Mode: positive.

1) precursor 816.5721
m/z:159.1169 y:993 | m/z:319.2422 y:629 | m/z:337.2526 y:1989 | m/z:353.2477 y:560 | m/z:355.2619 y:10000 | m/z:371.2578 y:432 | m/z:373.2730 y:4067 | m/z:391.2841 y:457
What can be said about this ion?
Unknown. RT 819 s.

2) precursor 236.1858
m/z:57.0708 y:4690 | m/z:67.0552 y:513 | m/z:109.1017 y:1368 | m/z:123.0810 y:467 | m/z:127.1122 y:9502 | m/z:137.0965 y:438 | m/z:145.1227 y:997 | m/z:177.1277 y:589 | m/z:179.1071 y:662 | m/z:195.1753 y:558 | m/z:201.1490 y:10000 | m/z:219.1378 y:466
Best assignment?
Composition C11H26NO4+; not identified further. Confidence 1.00. RT 819 s.
Peak formulas, by exact mass: 57.0708 C4H9+; 67.0552 C5H7+; 109.1017 C8H13+; 123.0810 C8H11O+; 127.1122 C8H15O+; 137.0965 C9H13O+; 145.1227 C8H17O2+; 201.1490 C11H21O3+

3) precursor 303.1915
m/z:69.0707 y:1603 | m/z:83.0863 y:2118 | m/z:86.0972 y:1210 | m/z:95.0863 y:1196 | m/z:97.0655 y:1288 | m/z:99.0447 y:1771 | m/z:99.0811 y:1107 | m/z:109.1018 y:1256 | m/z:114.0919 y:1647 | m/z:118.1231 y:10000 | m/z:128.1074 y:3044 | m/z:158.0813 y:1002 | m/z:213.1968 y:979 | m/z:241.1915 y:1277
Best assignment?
Composition C14H27N2O5+; not identified further. Another ion of the same compound would help confirm this. Confidence 0.94. RT 823 s.
Peak formulas, by exact mass: 69.0707 C5H9+; 83.0863 C6H11+; 86.0972 C5H12N+; 95.0863 C7H11+; 97.0655 C6H9O+; 99.0447 C5H7O2+; 99.0811 C6H11O+; 109.1018 C8H13+; 114.0919 C6H12NO+; 118.1231 C6H16NO+; 128.1074 C7H14NO+; 158.0813 C7H12NO3+; 213.1968 C12H25N2O+; 241.1915 C13H25N2O2+

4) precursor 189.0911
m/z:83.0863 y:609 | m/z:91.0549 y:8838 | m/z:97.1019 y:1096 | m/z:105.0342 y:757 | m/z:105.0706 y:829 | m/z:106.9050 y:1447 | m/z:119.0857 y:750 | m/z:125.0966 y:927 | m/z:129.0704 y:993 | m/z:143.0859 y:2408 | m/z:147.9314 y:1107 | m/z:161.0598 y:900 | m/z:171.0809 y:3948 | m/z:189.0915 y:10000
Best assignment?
Composition C12H13O2+; not identified further. Confidence 1.00. RT 823 s.
Peak formulas, by exact mass: 91.0549 C7H7+; 105.0342 C7H5O+; 105.0706 C8H9+; 119.0857 C9H11+; 129.0704 C10H9+; 143.0859 C11H11+; 161.0598 C10H9O2+; 171.0809 C12H11O+; 189.0915 C12H13O2+ (precursor)

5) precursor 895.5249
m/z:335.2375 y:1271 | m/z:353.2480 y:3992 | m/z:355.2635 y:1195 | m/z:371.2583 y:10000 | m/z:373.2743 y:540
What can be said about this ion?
Unassigned. RT 825 s.

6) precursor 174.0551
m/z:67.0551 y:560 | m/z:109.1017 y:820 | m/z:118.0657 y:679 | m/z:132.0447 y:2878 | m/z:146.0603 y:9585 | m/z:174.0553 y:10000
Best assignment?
Composition C10H8NO2+; not identified further. Class: Indoles and derivatives. Confidence 1.00. RT 825 s.
Peak formulas, by exact mass: 118.0657 C8H8N+; 132.0447 C8H6NO+; 146.0603 C9H8NO+; 174.0553 C10H8NO2+ (precursor)

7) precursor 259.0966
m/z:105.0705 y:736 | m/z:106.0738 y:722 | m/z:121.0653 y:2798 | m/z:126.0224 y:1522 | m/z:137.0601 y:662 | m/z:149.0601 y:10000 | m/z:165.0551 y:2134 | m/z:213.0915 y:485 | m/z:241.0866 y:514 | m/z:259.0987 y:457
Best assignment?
Composition C15H15O4+; not identified further. Class: Stilbenes. Confidence 1.00. RT 826 s.
Peak formulas, by exact mass: 105.0705 C8H9+; 121.0653 C8H9O+; 137.0601 C8H9O2+; 149.0601 C9H9O2+; 165.0551 C9H9O3+; 213.0915 C14H13O2+; 241.0866 C15H13O3+; 259.0987 C15H15O4+ (precursor)

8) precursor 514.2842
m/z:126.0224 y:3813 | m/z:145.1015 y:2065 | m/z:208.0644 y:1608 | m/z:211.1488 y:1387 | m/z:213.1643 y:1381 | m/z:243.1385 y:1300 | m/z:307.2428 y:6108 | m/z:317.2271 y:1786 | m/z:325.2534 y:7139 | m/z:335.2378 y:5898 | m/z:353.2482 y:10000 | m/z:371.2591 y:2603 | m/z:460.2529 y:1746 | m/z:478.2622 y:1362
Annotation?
Tentative: (((3a,7a)-3,7-dihydroxy-12-oxo-24-oxocholan-24-yl)amino)ethanesulfonic acid (C26H43NO7S, [M+H]+), CC(CCC(=O)NCCS(=O)(=O)O)C1CCC2C3C(O)CC4CC(O)CCC4(C)C3CC(=O)C12C, or a close isomer. The isomer CC(C=CC(=O)NCCS(=O)(=O)O)C1CCC2C3C(O)C(O)C4CC(O)CCC4(C)C3CCC12C fits about as well. RT 827 s.
Peak formulas, by exact mass: 126.0224 C2H8NO3S+; 145.1015 C11H13+; 208.0644 C7H14NO4S+; 211.1488 C16H19+; 213.1643 C16H21+; 243.1385 C16H19O2+; 307.2428 C23H31+; 317.2271 C24H29+; 335.2378 C24H31O+; 353.2482 C24H33O2+

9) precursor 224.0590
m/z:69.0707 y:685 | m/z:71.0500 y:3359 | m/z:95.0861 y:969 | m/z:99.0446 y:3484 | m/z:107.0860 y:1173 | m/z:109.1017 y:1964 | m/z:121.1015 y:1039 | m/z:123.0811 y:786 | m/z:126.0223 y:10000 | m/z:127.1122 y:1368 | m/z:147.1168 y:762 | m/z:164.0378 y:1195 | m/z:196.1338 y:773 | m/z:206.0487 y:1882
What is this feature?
C7H14NO5S+; most likely C7H13NO5S as [M+H]+. No structure assigned. Confidence 0.94. RT 828 s.
Peak formulas, by exact mass: 69.0707 C5H9+; 71.0500 C4H7O+; 95.0861 C7H11+; 99.0446 C5H7O2+; 126.0223 C2H8NO3S+; 164.0378 C5H10NO3S+; 206.0487 C7H12NO4S+
Ranked candidates for C7H13NO5S [M+H]+: 0.13 2-(4-oxopentanoylamino)ethanesulfonic acid, CC(=O)CCC(=O)NCCS(=O)(=O)O (in silico); 0.87 none of these

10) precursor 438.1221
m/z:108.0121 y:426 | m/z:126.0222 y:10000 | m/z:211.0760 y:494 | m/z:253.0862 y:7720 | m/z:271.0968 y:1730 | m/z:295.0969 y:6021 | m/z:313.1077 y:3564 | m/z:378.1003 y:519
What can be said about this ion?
Composition C20H24NO8S+; not identified further. Confidence 0.94. RT 836 s.
Peak formulas, by exact mass: 108.0121 C2H6NO2S+; 126.0222 C2H8NO3S+; 211.0760 C14H11O2+; 253.0862 C16H13O3+; 271.0968 C16H15O4+; 295.0969 C18H15O4+; 313.1077 C18H17O5+

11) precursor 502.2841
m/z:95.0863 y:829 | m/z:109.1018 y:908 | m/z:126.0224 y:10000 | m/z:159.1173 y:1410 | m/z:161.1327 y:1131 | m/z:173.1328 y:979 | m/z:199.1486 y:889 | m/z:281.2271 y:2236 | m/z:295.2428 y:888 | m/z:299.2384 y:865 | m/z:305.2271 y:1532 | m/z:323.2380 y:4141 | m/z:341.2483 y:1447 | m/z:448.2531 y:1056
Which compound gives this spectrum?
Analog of taurohyocholic acid (CC(CCC(=O)NCCS(=O)(=O)O)C1CCC2C3C(O)C(O)C4CC(O)CCC4(C)C3CCC12C); mass difference -14.0157, -CH2. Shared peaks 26, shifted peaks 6. That gives C25H43NO7S ([M+H]+). The link is tentative. RT 836 s.
Peak formulas, by exact mass: 95.0863 C7H11+; 109.1018 C8H13+; 126.0224 C2H8NO3S+; 159.1173 C12H15+; 161.1327 C12H17+; 173.1328 C13H17+; 199.1486 C15H19+; 305.2271 C23H29+; 323.2380 C23H31O+

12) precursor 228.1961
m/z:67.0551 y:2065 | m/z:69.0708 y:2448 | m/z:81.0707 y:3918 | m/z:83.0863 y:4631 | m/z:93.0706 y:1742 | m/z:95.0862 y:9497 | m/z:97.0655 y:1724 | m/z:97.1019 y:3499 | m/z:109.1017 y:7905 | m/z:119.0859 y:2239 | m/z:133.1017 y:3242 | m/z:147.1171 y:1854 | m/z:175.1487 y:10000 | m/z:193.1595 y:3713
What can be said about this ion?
Composition C13H26NO2+; not identified further. Class: Fatty Acyls. Confidence 1.00. RT 837 s.
Peak formulas, by exact mass: 67.0551 C5H7+; 69.0708 C5H9+; 81.0707 C6H9+; 83.0863 C6H11+; 93.0706 C7H9+; 95.0862 C7H11+; 97.0655 C6H9O+; 97.1019 C7H13+; 109.1017 C8H13+; 119.0859 C9H11+; 133.1017 C10H13+; 147.1171 C11H15+; 175.1487 C13H19+; 193.1595 C13H21O+

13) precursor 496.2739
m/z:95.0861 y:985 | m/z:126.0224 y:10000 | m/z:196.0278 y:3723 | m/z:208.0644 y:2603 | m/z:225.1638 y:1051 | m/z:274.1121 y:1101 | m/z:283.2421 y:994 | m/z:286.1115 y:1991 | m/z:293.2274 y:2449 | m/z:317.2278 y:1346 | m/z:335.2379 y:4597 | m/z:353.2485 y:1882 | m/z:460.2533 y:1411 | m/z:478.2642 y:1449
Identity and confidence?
Composition C26H42NO6S+; not identified further. Class: Steroids and steroid derivatives. Confidence 0.99. RT 837 s.
Peak formulas, by exact mass: 95.0861 C7H11+; 126.0224 C2H8NO3S+; 196.0278 C5H10NO5S+; 208.0644 C7H14NO4S+; 225.1638 C17H21+; 274.1121 C12H20NO4S+; 283.2421 C21H31+; 286.1115 C13H20NO4S+; 293.2274 C22H29+; 317.2278 C24H29+; 335.2379 C24H31O+; 353.2485 C24H33O2+; 460.2533 C26H38NO4S+; 478.2642 C26H40NO5S+

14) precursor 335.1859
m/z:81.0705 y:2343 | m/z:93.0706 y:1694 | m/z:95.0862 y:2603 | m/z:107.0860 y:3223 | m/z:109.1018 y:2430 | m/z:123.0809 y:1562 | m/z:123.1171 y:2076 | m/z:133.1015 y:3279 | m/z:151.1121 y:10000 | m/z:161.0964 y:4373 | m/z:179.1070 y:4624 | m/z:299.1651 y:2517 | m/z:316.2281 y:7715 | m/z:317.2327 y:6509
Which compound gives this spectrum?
Composition C19H27O5+; not identified further. Confidence 0.99. RT 838 s.
Peak formulas, by exact mass: 81.0705 C6H9+; 93.0706 C7H9+; 95.0862 C7H11+; 107.0860 C8H11+; 109.1018 C8H13+; 123.0809 C8H11O+; 123.1171 C9H15+; 133.1015 C10H13+; 151.1121 C10H15O+; 161.0964 C11H13O+; 179.1070 C11H15O2+; 299.1651 C19H23O3+

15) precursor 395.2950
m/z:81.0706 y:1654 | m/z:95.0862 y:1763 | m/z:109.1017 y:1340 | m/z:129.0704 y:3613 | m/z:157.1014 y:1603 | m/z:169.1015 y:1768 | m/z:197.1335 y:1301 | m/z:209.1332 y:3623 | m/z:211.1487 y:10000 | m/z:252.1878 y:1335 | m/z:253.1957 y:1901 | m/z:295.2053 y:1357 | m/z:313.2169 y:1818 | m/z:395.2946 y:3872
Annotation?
Composition C27H39O2+; not identified further. Class: Steroids and steroid derivatives. Confidence 0.99. RT 838 s.
Peak formulas, by exact mass: 81.0706 C6H9+; 95.0862 C7H11+; 109.1017 C8H13+; 129.0704 C10H9+; 157.1014 C12H13+; 169.1015 C13H13+; 197.1335 C15H17+; 209.1332 C16H17+; 211.1487 C16H19+; 252.1878 C19H24+•; 253.1957 C19H25+; 313.2169 C21H29O2+; 395.2946 C27H39O2+ (precursor)

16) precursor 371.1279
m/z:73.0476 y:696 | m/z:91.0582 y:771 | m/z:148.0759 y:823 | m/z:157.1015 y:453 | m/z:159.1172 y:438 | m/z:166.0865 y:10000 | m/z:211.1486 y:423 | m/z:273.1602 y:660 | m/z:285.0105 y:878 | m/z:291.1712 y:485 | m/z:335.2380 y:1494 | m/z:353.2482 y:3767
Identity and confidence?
Not annotated. RT 840 s.

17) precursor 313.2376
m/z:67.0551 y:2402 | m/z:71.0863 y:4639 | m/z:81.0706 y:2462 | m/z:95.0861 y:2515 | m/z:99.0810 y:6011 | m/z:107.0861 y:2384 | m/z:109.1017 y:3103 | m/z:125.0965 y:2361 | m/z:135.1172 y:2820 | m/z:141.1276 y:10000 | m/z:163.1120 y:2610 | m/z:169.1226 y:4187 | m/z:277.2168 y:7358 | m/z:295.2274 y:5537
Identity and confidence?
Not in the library, but it fragments like FA 18:2;O offset by +15.9949 = +O. 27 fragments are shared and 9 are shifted. Ion C18H33O4+, neutral C18H32O4. The link is tentative. RT 841 s.
Peak formulas, by exact mass: 67.0551 C5H7+; 71.0863 C5H11+; 81.0706 C6H9+; 95.0861 C7H11+; 99.0810 C6H11O+; 107.0861 C8H11+; 109.1017 C8H13+; 125.0965 C8H13O+; 135.1172 C10H15+; 163.1120 C11H15O+; 169.1226 C10H17O2+; 277.2168 C18H29O2+; 295.2274 C18H31O3+

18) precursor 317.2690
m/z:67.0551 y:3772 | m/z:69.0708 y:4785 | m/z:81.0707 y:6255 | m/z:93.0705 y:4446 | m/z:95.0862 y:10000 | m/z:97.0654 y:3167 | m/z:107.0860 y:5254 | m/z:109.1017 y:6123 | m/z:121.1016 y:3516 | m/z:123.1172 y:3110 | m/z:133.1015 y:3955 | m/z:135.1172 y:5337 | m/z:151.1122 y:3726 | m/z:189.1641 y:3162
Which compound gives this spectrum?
C18H37O4+; most likely C18H36O4 as [M+H]+. No structure assigned. Class: Fatty Acyls. Confidence 0.98. RT 841 s.
Peak formulas, by exact mass: 67.0551 C5H7+; 69.0708 C5H9+; 81.0707 C6H9+; 93.0705 C7H9+; 95.0862 C7H11+; 97.0654 C6H9O+; 107.0860 C8H11+; 109.1017 C8H13+; 121.1016 C9H13+; 123.1172 C9H15+; 133.1015 C10H13+; 135.1172 C10H15+; 151.1122 C10H15O+
Ranked candidates for C18H36O4 [M+H]+: 0.06 9,10-Dihydroxystearic acid, CCCCCCCCC(O)C(O)CCCCCCCC(=O)O; 0.06 11,12-dihydroxyoctadecanoic acid, CCCCCCC(O)C(O)CCCCCCCCCC(=O)O; 0.88 none of these

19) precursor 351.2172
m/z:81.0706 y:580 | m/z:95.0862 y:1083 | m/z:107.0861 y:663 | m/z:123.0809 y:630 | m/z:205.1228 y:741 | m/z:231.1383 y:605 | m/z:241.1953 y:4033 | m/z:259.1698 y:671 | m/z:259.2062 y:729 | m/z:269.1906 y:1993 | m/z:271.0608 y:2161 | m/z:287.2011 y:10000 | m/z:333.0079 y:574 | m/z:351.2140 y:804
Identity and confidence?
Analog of Gibberellin A12 (C=C1CC23CC1CCC2C1(C)CCCC(C)(C(=O)O)C1C3C(=O)O); mass difference +18.0106, +H2O. 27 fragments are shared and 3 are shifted. That gives C20H31O5+. The link is tentative. RT 842 s.
Peak formulas, by exact mass: 81.0706 C6H9+; 95.0862 C7H11+; 107.0861 C8H11+; 123.0809 C8H11O+; 231.1383 C15H19O2+; 241.1953 C18H25+; 259.2062 C18H27O+; 269.1906 C19H25O+; 287.2011 C19H27O2+; 351.2140 C20H31O5+ (precursor)

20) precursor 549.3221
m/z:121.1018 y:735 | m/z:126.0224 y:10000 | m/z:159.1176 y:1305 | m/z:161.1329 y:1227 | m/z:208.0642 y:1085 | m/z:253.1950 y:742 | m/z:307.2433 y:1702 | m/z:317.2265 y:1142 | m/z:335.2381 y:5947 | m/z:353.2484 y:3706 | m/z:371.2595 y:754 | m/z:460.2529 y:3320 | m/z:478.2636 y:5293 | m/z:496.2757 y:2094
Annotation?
Best formula C26H45NO8S as [M+NH4]+; not identified further. RT 842 s.
Peak formulas, by exact mass: 121.1018 C9H13+; 126.0224 C2H8NO3S+; 159.1176 C12H15+; 161.1329 C12H17+; 208.0642 C7H14NO4S+; 317.2265 C16H33N2O2S+; 371.2595 C24H35O3+; 460.2529 C26H38NO4S+; 478.2636 C26H40NO5S+; 496.2757 C26H42NO6S+

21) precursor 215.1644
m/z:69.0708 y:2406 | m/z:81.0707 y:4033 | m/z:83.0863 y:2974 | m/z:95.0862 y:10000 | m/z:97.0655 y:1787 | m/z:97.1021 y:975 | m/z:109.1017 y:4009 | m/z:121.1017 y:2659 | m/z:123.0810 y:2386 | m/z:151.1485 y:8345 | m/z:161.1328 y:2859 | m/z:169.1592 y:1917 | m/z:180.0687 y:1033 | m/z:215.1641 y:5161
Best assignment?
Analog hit: Dodecanedioic acid | O=C(O)CCCCCCCCCCC(=O)O | [M+H-H2O]+ | delta +2.0157 | +H2. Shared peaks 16, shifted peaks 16. That gives C12H23O3+. Reads as two more hydrogens (a reduced form). The link is tentative. RT 843 s.
Peak formulas, by exact mass: 69.0708 C5H9+; 81.0707 C6H9+; 83.0863 C6H11+; 95.0862 C7H11+; 97.0655 C6H9O+; 97.1021 C7H13+; 109.1017 C8H13+; 121.1017 C9H13+; 151.1485 C11H19+; 161.1328 C12H17+; 169.1592 C11H21O+; 215.1641 C12H23O3+ (precursor)

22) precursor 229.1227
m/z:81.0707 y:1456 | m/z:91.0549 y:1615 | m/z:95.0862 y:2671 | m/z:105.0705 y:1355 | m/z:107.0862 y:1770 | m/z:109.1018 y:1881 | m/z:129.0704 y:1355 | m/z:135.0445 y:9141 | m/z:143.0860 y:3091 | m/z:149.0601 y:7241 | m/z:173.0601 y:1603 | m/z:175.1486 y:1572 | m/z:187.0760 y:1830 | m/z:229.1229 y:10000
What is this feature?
Composition C15H17O2+; not identified further. Confidence 0.99. RT 844 s.
Peak formulas, by exact mass: 81.0707 C6H9+; 91.0549 C7H7+; 95.0862 C7H11+; 105.0705 C8H9+; 107.0862 C8H11+; 109.1018 C8H13+; 129.0704 C10H9+; 135.0445 C8H7O2+; 143.0860 C11H11+; 149.0601 C9H9O2+; 173.0601 C11H9O2+; 187.0760 C12H11O2+; 229.1229 C15H17O2+ (precursor)

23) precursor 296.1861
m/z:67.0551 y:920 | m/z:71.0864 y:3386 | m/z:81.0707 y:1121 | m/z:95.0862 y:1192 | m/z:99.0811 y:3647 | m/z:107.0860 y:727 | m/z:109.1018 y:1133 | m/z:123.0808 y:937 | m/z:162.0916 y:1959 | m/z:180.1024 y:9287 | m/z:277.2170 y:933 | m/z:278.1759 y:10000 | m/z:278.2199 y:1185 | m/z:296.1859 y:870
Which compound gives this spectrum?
C16H26NO4+; most likely C16H25NO4 as [M+H]+. No structure assigned. Confidence 0.96. RT 845 s.
Peak formulas, by exact mass: 67.0551 C5H7+; 71.0864 C5H11+; 81.0707 C6H9+; 95.0862 C7H11+; 99.0811 C6H11O+; 107.0860 C8H11+; 109.1018 C8H13+; 123.0808 C8H11O+; 162.0916 C10H12NO+; 180.1024 C10H14NO2+; 278.1759 C16H24NO3+; 296.1859 C16H26NO4+ (precursor)

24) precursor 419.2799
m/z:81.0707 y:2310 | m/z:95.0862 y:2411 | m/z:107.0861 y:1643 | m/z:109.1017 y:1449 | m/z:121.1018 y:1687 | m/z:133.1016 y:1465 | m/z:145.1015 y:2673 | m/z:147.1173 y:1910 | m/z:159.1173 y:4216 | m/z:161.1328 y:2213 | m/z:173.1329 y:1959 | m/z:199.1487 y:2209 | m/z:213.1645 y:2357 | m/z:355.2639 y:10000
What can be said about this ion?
Composition C25H39O5+; not identified further. Class: Steroids and steroid derivatives. Confidence 1.00. RT 846 s.
Peak formulas, by exact mass: 81.0707 C6H9+; 95.0862 C7H11+; 107.0861 C8H11+; 109.1017 C8H13+; 121.1018 C9H13+; 133.1016 C10H13+; 145.1015 C11H13+; 147.1173 C11H15+; 159.1173 C12H15+; 161.1328 C12H17+; 173.1329 C13H17+; 199.1487 C15H19+; 213.1645 C16H21+; 355.2639 C24H35O2+

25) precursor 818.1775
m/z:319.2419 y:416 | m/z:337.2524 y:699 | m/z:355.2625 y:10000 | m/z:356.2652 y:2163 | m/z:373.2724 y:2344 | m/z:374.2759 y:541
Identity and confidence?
Unassigned. RT 853 s.

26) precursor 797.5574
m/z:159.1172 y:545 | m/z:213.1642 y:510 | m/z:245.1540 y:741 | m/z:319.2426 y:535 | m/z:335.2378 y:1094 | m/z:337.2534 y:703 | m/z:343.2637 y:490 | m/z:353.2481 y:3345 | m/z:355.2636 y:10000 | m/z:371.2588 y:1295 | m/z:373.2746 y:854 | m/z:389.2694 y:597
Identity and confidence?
No confident match or formula. RT 853 s.

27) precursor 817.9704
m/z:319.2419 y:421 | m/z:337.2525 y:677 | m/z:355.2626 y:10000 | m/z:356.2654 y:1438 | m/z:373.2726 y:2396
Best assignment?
No annotation. RT 854 s.

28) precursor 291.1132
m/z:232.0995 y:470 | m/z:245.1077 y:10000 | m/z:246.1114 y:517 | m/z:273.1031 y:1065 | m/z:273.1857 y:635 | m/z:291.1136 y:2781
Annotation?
C18H15N2O2+; most likely C18H14N2O2 as [M+H]+. No structure assigned. Confidence 0.98. RT 858 s.
Peak formulas, by exact mass: 245.1077 C17H13N2+; 273.1031 C18H13N2O+; 291.1136 C18H15N2O2+ (precursor)

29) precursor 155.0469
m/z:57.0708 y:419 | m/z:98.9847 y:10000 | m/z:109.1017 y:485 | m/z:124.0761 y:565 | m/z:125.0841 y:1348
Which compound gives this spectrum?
Composition C9H8NaO+; not identified further. Another ion of the same compound would help confirm this. Confidence 0.96. RT 859 s.

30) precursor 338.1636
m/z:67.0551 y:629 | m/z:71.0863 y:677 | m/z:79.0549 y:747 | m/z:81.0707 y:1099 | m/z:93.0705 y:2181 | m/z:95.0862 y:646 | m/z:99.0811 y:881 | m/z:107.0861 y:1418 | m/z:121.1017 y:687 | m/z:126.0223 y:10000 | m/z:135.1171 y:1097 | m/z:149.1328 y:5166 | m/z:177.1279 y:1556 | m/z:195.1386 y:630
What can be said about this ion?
C14H28NO6S+; most likely C14H27NO6S as [M+H]+. No structure assigned. Confidence 0.74. RT 860 s.
Peak formulas, by exact mass: 67.0551 C5H7+; 71.0863 C5H11+; 79.0549 C6H7+; 81.0707 C6H9+; 93.0705 C7H9+; 95.0862 C7H11+; 99.0811 C6H11O+; 107.0861 C8H11+; 121.1017 C9H13+; 126.0223 C2H8NO3S+; 135.1171 C10H15+; 149.1328 C11H17+; 177.1279 C12H17O+; 195.1386 C12H19O2+

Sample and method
Organism: Mus musculus
MS platform: Q-Exactive
Study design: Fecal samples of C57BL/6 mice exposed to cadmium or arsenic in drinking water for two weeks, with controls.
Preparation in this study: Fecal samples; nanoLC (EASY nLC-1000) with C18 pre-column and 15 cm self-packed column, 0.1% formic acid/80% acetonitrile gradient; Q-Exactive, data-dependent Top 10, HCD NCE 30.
This injection: medium: drinking water; material: feces; time: 2 weeks exposure; method: nanoLC Q-Exactive positive DDA; strain: C57BL/6
Study: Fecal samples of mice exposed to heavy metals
